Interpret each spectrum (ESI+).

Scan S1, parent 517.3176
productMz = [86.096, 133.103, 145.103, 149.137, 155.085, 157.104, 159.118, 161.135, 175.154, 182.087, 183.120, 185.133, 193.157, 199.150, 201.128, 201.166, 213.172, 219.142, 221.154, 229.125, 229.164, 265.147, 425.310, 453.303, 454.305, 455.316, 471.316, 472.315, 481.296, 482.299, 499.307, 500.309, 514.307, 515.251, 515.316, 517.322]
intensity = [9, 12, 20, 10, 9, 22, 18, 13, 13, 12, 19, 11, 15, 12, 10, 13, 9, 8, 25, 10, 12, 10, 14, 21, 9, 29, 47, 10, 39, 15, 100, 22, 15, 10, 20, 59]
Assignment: Ion formula C30H45O7+; adduct and structure open. Retention 301 s.
Peaks: 133.103: C10H13+; 145.103: C11H13+; 155.085: C12H11+; 159.118: C12H15+; 185.133: C14H17+; 199.150: C15H19+; 201.128: C14H17O+; 201.166: C15H21+; 221.154: C14H21O2+; 229.125: C15H17O2+; 265.147: C15H21O4+; 425.310: C28H41O3+ loss of C2H4O4; 453.303: C29H41O4+ loss of CH2O2 + H2O; 455.316: C29H43O4+ loss of CH2O3; 471.316: C29H43O5+ loss of CH2O2; 481.296: C30H41O5+ loss of 2 H2O; 499.307: C30H43O6+ loss of H2O; 517.322: precursor

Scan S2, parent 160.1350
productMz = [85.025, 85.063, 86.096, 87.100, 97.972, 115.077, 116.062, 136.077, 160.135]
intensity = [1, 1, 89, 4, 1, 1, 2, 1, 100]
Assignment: Ion formula C8H18NO2+; adduct and structure open. Retention 133 s.
Peaks: 86.096: C5H12N+ loss of C3H6O2; 160.135: precursor

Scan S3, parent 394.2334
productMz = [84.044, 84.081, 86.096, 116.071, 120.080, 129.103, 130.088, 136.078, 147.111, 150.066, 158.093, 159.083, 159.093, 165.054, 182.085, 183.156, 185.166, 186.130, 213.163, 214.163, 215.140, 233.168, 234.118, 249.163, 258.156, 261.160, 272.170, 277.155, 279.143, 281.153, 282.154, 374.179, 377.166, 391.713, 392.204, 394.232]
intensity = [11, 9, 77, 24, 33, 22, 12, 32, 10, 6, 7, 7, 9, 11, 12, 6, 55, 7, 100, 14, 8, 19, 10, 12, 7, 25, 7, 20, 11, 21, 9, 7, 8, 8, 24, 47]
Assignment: Likely formula C20H31N3O5 ([M+H]+, ion C20H32N3O5+). Class: Polypeptides. Retention 137 s.
Peaks: 84.044: C4H6NO+; 84.081: C5H10N+; 86.096: C5H12N+; 116.071: C5H10NO2+; 120.080: C8H10N+; 129.103: C6H13N2O+; 158.093: C6H12N3O2+; 159.093: C10H11N2+; 185.166: C10H21N2O+; 186.130: C13H16N+; 213.163: C16H21+; 215.140: C10H19N2O3+; 249.163: C14H21N2O2+; 261.160: C15H21N2O2+; 277.155: C15H21N2O3+; 394.232: precursor

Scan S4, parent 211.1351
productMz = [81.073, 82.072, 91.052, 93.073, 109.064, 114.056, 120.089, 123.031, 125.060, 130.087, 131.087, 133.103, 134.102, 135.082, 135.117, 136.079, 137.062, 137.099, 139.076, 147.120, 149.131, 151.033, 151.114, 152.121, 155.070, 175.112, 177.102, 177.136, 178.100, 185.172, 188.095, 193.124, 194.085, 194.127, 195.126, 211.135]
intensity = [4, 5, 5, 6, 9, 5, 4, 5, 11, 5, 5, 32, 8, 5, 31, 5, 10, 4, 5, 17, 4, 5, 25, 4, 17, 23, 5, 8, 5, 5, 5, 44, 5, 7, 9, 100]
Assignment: Ion formula C12H19O3+; adduct and structure open. Retention 160 s.
Peaks: 125.060: C7H9O2+ loss of C5H10O; 131.087: C10H11+ loss of C2H8O3; 133.103: C10H13+ loss of C2H6O3; 135.082: C9H11O+ loss of C3H8O2; 135.117: C10H15+ loss of C2H4O3; 137.062: C8H9O2+ loss of C4H10O; 139.076: C8H11O2+ loss of C4H8O; 175.112: C12H15O+ loss of 2 H2O; 193.124: C12H17O2+ loss of H2O; 211.135: precursor

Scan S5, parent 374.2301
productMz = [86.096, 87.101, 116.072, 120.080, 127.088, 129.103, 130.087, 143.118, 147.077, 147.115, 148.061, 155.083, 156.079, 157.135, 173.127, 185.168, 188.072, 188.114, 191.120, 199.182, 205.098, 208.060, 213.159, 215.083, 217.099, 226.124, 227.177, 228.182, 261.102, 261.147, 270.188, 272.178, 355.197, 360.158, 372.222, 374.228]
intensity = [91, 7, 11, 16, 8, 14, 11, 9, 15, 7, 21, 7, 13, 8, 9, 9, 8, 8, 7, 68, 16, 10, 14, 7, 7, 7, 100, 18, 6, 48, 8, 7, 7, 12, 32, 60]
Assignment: Likely formula C17H31N3O6 ([M+H]+, ion C17H32N3O6+). Retention 123 s.
Peaks: 86.096: C5H12N+; 116.072: C5H10NO2+; 120.080: C8H10N+; 127.088: C6H11N2O+; 129.103: C6H13N2O+; 130.087: C6H12NO2+; 143.118: C7H15N2O+; 147.077: C5H11N2O3+; 148.061: C5H10NO4+; 155.083: C7H11N2O2+; 157.135: C8H17N2O+; 188.072: C11H10NO2+; 191.120: C11H15N2O+; 199.182: C11H23N2O+; 205.098: C11H13N2O2+; 226.124: C15H16NO+; 227.177: C12H23N2O2+; 261.147: C11H21N2O5+; 272.178: C16H22N3O+; 374.228: precursor
Structure candidates for C17H31N3O6 [M+H]+, most likely first: Leu-Leu-Glu, CC(C)CC(N)C(=O)NC(CC(C)C)C(=O)NC(CCC(=O)O)C(=O)O, p=0.09; Ile-Ile-Glu, CCC(C)C(N)C(=O)NC(C(=O)NC(CCC(=O)O)C(=O)O)C(C)CC, p=0.05; Leu-Ile-Glu, CCC(C)C(NC(=O)C(N)CC(C)C)C(=O)NC(CCC(=O)O)C(=O)O, p=0.04; Ile-Leu-Glu, CCC(C)C(N)C(=O)NC(CC(C)C)C(=O)NC(CCC(=O)O)C(=O)O, p=0.04; something else, p=0.78

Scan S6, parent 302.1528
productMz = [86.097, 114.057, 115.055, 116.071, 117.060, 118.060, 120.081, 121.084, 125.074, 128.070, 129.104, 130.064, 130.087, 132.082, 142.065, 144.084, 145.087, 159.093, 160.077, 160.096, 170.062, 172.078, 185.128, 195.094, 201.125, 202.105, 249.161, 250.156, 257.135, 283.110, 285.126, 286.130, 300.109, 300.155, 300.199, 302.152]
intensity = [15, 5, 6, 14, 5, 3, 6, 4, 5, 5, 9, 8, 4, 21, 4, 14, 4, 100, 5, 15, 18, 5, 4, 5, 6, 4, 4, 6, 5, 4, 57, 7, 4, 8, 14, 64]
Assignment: Ion formula C16H20N3O3+; adduct and structure open. Class: Carboxylic acids and derivatives. Retention 146 s.
Peaks: 86.097: C5H12N+; 115.055: C9H7+; 116.071: C5H10NO2+; 120.081: C8H10N+; 129.104: C6H13N2O+; 132.082: C9H10N+; 159.093: C10H11N2+; 160.077: C10H10NO+; 170.062: C11H8NO+; 195.094: C13H11N2+; 285.126: C16H17N2O3+ loss of NH3; 302.152: precursor

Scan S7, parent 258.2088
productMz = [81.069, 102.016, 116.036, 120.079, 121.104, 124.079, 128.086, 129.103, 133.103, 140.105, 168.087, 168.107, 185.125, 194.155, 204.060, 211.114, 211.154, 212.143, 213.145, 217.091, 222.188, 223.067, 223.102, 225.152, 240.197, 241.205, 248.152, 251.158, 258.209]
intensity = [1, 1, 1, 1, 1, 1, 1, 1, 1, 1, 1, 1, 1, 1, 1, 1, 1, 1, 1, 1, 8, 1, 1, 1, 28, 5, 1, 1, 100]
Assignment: Likely formula C14H27NO3 ([M+H]+, ion C14H28NO3+). Retention 154 s.
Peaks: 222.188: C14H24NO+ loss of 2 H2O; 240.197: C14H26NO2+ loss of H2O; 258.209: precursor
Structure candidates for C14H27NO3 [M+H]+, most likely first: CC1NC(CCCCCCCC(=O)O)CCC1O, p=0.21; something else, p=0.79

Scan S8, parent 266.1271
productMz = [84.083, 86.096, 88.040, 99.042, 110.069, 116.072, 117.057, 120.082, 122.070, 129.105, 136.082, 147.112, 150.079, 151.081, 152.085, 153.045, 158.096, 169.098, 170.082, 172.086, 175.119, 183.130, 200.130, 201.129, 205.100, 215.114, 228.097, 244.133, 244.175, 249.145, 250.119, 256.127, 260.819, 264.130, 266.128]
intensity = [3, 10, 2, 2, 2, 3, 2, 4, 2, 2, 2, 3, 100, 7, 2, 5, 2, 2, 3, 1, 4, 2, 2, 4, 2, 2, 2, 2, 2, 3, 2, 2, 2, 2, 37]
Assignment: Likely formula C11H15N5O3 ([M+H]+, ion C11H16N5O3+). Retention 104 s.
Peaks: 86.096: C5H12N+; 120.082: C8H10N+; 150.079: C6H8N5+; 266.128: precursor
Structure candidates for C11H15N5O3 [M+H]+, most likely first: N6-Methyl-deoxyadenosine, CNc1ncnc2c1ncn2C1CC(O)C(CO)O1, p=0.21; something else, p=0.79

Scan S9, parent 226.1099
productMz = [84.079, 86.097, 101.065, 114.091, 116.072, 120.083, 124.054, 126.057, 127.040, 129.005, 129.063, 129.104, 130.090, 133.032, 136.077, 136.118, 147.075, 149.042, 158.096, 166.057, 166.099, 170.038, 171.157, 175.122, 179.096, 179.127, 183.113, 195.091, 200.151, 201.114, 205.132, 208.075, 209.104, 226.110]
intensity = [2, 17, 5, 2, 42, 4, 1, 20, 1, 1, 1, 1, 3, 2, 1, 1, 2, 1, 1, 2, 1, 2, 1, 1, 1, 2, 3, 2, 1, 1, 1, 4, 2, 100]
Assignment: Ion formula C11H16NO4+; adduct and structure open. Retention 112 s.
Peaks: 86.097: C5H12N+; 116.072: C5H10NO2+; 126.057: C6H8NO2+; 226.110: precursor

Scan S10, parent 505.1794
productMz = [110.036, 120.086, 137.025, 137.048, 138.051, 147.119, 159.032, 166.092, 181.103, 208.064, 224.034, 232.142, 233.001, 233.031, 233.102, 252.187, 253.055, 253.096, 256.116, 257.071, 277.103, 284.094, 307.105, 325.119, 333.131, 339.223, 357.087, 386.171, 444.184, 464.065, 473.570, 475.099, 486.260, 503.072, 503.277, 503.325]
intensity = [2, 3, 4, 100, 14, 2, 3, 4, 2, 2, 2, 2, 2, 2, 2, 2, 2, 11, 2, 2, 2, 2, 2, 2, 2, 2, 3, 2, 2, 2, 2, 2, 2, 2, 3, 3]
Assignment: Ion formula C20H25N8O8+; adduct and structure open. Retention 83 s.
Structure candidates for C10H12N4O4 [2M+H]+, most likely first: Deoxyinosine, O=c1[nH]cnc2c1ncn2C1CC(O)C(CO)O1, p=0.30; something else, p=0.70

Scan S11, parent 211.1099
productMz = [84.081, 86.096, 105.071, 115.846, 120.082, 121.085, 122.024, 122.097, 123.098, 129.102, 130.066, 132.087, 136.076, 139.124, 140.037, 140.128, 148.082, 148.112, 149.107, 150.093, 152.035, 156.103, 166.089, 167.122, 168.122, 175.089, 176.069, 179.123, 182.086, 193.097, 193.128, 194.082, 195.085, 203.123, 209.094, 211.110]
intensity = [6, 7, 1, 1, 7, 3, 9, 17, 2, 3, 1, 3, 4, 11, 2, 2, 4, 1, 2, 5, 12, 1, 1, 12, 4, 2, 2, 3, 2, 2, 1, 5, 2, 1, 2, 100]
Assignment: Ion formula C10H15N2O3+; adduct and structure open. Retention 116 s.
Peaks: 84.081: C5H10N+; 86.096: C5H12N+; 105.071: C8H9+; 120.082: C8H10N+ loss of C2H5NO3; 122.024: C6H4NO2+ loss of C4H11NO; 122.097: C8H12N+ loss of C2H3NO3; 129.102: C6H13N2O+ loss of C4H2O2; 130.066: C9H8N+ loss of CH7NO3; 136.076: C8H10NO+ loss of C2H5NO2; 139.124: C8H15N2+ loss of C2O3; 149.107: C9H13N2+ loss of CH2O3; 150.093: C9H12NO+ loss of CH3NO2; 152.035: C7H6NO3+ loss of C3H9N; 156.103: C8H14NO2+ loss of C2HNO; 193.097: C10H13N2O2+ loss of H2O; 194.082: C10H12NO3+ loss of NH3; 211.110: precursor
Structure candidates for C10H14N2O3 [M+H]+, most likely first: NCCCCn1c(C=O)ccc1C(=O)O (in silico), p=0.17; something else, p=0.83

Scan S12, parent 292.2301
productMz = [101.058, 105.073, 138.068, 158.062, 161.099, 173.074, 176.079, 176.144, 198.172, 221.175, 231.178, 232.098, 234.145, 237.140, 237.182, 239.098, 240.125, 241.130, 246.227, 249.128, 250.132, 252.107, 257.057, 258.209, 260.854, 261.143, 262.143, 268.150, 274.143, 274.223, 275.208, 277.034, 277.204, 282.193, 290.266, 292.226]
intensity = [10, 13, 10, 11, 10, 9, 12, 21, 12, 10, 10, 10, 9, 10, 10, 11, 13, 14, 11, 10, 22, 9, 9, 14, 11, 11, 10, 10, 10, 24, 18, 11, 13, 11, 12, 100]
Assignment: Unknown. Retention 253 s.

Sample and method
Organism: Mus musculus
Acquired on: maXis
Preparation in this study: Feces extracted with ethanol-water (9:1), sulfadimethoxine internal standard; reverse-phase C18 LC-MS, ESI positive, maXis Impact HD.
This injection: material: feces; antibiotics: none; health: NASH, adenomas, CD8KO; genotype: Cd8a knockout; extract: ethanol-water (9:1); strain: C57Bl/6; treatment: normal chow diet; time: 11 months; method: reverse phase C18, ESI positive, maXis Impact HD
Title: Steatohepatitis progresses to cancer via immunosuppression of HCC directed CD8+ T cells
